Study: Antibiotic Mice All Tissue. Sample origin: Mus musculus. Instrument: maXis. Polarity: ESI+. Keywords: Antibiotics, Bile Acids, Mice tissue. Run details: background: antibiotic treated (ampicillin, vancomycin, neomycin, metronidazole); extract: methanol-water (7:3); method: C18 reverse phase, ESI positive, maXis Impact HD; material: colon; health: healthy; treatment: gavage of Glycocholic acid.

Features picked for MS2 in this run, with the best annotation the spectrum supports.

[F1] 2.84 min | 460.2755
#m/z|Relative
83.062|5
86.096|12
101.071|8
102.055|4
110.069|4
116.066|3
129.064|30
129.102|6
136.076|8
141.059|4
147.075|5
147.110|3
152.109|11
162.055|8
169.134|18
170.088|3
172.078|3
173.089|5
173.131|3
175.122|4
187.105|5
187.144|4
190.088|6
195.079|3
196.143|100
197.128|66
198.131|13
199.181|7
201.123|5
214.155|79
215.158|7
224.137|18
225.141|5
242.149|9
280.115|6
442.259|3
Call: C20H38N5O7+; most likely C20H37N5O7 as [M+H]+. No structure assigned.
Annotated peaks: 86.096 C5H12N+; 101.071 C4H9N2O+; 102.055 C4H8NO2+; 129.102 C6H13N2O+; 136.076 C8H10NO+; 162.055 C9H8NO2+; 169.134 C9H17N2O+; 175.122 C11H15N2+; 196.143 C10H18N3O+; 197.128 C10H17N2O2+; 201.123 C9H17N2O3+; 224.137 C11H18N3O2+; 242.149 C11H20N3O3+

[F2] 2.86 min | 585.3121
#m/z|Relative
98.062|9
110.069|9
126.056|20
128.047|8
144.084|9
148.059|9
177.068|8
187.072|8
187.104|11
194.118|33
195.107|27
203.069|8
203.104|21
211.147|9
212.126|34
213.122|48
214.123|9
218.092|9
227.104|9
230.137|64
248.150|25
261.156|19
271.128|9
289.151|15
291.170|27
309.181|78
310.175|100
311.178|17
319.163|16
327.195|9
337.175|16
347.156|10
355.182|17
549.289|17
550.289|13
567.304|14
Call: C27H45N4O10+; most likely C27H44N4O10 as [M+H]+. No structure assigned. Class: Carboxylic acids and derivatives.
Annotated peaks: 203.069 C12H11O3+; 203.104 C11H13N3O+•; 211.147 C16H19+; 213.122 C10H17N2O3+; 218.092 C11H12N3O2+; 230.137 C11H20NO4+; 248.150 C11H22NO5+; 261.156 C10H21N4O4+; 271.128 C12H19N2O5+; 291.170 C16H23N2O3+; 309.181 C16H25N2O4+; 310.175 C15H24N3O4+; 319.163 C17H23N2O4+; 327.195 C21H27O3+; 337.175 C17H25N2O5+; 355.182 C12H27N4O8+; 549.289 C27H41N4O8+ loss of 2 H2O
Candidates for C27H44N4O10 [M+H]+, with the chance of each: CC(C)CC(NCC(=O)C(O)C(O)C(O)CO)C(=O)N1CCCC1C(=O)N1CCCC1C(=O)N1CCCC1C(=O)O (in silico) 0.15; CCC(C)C(NCC(=O)C(O)C(O)C(O)CO)C(=O)N1CCCC1C(=O)N1CCCC1C(=O)N1CCCC1C(=O)O (in silico) 0.05; something else 0.80

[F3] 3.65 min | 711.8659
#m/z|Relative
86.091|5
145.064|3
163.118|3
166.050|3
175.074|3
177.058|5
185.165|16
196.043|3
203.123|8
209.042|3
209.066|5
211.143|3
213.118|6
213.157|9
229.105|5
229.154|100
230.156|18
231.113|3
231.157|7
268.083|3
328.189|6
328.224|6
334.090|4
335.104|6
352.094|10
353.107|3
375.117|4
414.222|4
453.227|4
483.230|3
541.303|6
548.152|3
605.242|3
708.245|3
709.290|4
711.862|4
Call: Unknown.

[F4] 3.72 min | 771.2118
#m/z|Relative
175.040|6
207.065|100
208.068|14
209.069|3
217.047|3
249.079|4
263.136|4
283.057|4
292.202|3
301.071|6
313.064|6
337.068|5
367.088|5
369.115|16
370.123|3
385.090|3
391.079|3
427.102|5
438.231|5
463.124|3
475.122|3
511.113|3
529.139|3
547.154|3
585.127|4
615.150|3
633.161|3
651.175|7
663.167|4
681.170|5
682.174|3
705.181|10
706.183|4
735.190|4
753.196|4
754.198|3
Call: Ion formula C37H39O18+; adduct and structure open.
Annotated peaks: 207.065 C11H11O4+; 301.071 C16H13O6+; 337.068 C19H13O6+; 367.088 C13H19O12+; 369.115 C17H21O9+; 427.102 C22H19O9+; 705.181 C36H33O15+ loss of CH6O3

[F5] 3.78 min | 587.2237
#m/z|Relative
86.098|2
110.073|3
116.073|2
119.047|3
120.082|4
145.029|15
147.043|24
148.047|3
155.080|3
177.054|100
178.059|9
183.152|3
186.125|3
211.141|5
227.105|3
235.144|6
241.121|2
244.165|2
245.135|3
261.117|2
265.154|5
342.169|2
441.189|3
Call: C29H35N2O11+; most likely C29H34N2O11 as [M+H]+. No structure assigned.
Annotated peaks: 145.029 C9H5O2+; 147.043 C9H7O2+; 177.054 C10H9O3+; 235.144 C13H19N2O2+; 265.154 C14H21N2O3+

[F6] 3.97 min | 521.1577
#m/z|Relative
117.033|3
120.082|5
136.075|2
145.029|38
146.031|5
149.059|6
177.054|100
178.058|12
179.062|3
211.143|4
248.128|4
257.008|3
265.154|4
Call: Ion formula C24H29N2O9S+; adduct and structure open. Class: Cinnamic acids and derivatives.
Annotated peaks: 149.059 C9H9O2+; 177.054 C10H9O3+; 248.128 C14H18NO3+

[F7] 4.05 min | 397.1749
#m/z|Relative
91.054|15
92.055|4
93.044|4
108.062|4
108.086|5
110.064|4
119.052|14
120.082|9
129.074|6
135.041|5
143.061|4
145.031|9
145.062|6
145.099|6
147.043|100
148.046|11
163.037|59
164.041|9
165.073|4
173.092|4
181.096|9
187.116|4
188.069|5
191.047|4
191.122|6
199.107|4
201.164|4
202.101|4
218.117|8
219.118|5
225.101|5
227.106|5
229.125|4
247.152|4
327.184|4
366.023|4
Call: C22H25N2O5+; most likely C22H24N2O5 as [M+H]+. No structure assigned.
Annotated peaks: 91.054 C7H7+; 93.044 C5H5N2+; 147.043 C9H7O2+; 173.092 C7H13N2O3+; 181.096 C9H13N2O2+; 188.069 C11H10NO2+; 218.117 C13H16NO2+ loss of C9H9NO3; 225.101 C14H13N2O+ loss of C8H12O4; 227.106 C15H15O2+ loss of C7H10N2O3
Candidates for C22H24N2O5 [M+H]+, with the chance of each: O=C(C=Cc1ccc(O)cc1)NCCCCNC(=O)C=Cc1ccc(O)c(O)c1 0.38; something else 0.62

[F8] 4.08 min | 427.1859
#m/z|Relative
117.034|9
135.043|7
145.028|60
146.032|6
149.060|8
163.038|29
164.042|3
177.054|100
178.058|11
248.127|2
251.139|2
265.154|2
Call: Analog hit: Feruloylputrescine | COc1cc(C=CC(=O)NCCCCN)ccc1O | [M+H]+ | delta +162.0317 | +C9H6O3. So [M+H]+ of C23H26N2O6. Suggests a caffeoyl group added. The formula is firmer than the structure.
Annotated peaks: 117.034 C8H5O+; 135.043 C8H7O2+; 145.028 C9H5O2+; 149.060 C9H9O2+; 177.054 C10H9O3+; 248.127 C14H18NO3+ loss of C9H9NO3; 251.139 C13H19N2O3+ loss of C10H8O3; 265.154 C14H21N2O3+ loss of C9H6O3

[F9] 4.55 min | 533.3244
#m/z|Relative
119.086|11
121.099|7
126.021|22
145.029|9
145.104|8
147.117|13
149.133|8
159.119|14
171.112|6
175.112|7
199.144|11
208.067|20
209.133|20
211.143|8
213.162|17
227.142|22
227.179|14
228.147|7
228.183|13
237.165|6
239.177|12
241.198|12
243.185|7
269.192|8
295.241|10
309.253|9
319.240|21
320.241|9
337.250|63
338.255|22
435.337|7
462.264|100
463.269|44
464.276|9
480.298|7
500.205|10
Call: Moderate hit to Taurocholic acid, CC(CCC(=O)NCCS(=O)(=O)O)C1CCC2C3C(O)CC4CC(O)CCC4(C)C3CC(O)C12C; C26H45NO7S as [M+NH4]+. The formula is firmer than the structure. Compound class: Lipids and lipid-like molecules / Steroids and steroid derivatives.
Annotated peaks: 119.086 C9H11+; 126.021 C2H8NO3S+; 145.104 C8H17S+; 147.117 C11H15+; 159.119 C9H19S+; 171.112 C8H15N2O2+; 199.144 C10H19N2O2+; 209.133 C16H17+; 211.143 C11H19N2O2+; 213.162 C16H21+; 227.142 C16H19O+; 227.179 C17H23+; 237.165 C15H25S+; 241.198 C15H29S+; 309.253 C18H33N2O2+

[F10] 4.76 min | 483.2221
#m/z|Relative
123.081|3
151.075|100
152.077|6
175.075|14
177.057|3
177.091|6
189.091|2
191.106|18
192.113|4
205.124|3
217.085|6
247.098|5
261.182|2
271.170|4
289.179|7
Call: C24H35O10+; most likely C24H34O10 as [M+H]+. No structure assigned.
Annotated peaks: 151.075 C9H11O2+; 175.075 C11H11O2+; 177.091 C11H13O2+; 191.106 C12H15O2+; 217.085 C13H13O3+; 271.170 C18H23O2+; 289.179 C18H25O3+ loss of C6H10O7

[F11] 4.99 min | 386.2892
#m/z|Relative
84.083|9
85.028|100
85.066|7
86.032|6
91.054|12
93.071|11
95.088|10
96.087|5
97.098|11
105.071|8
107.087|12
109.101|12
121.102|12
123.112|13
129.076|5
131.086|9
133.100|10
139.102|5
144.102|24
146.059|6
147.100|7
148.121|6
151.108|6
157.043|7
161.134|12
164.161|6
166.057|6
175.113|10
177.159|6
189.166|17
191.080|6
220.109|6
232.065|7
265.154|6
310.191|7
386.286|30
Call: CAR 14:1;O, C21H39NO5, [M+H]+; acylcarnitine by its class-specific fragments. The places of the oxygens and of any double bond are not determined.
Annotated peaks: 85.028 C4H5O2+; 91.054 C7H7+; 109.101 C8H13+; 144.102 C7H14NO2+; 146.059 C9H8NO+; 386.286 C21H40NO5+ precursor

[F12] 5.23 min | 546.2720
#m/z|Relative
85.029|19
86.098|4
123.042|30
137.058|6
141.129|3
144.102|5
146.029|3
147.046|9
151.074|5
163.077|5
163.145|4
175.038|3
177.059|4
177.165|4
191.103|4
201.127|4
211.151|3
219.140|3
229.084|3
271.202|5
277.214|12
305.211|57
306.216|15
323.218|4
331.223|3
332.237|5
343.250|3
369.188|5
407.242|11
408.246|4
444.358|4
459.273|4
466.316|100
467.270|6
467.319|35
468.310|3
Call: C26H44NO9S+; most likely C26H43NO9S as [M+H]+. No structure assigned.
Annotated peaks: 85.029 C4H5O2+; 144.102 C7H14NO2+; 151.074 C9H11O2+; 201.127 C14H17O+; 277.214 C18H29O2+; 305.211 C19H29O3+; 332.237 C24H30N+; 407.242 C23H35O6+ loss of C3H9NO3S; 466.316 C26H44NO6+ loss of SO3
Candidates for C26H43NO9S [M+H]+, with the chance of each: C[N+](C)(C)CC(CC(=O)[O-])OC(=O)CCCCCCCCCCCCc1cc(O)cc(OS(=O)(=O)O)c1 (in silico) 0.22; something else 0.78
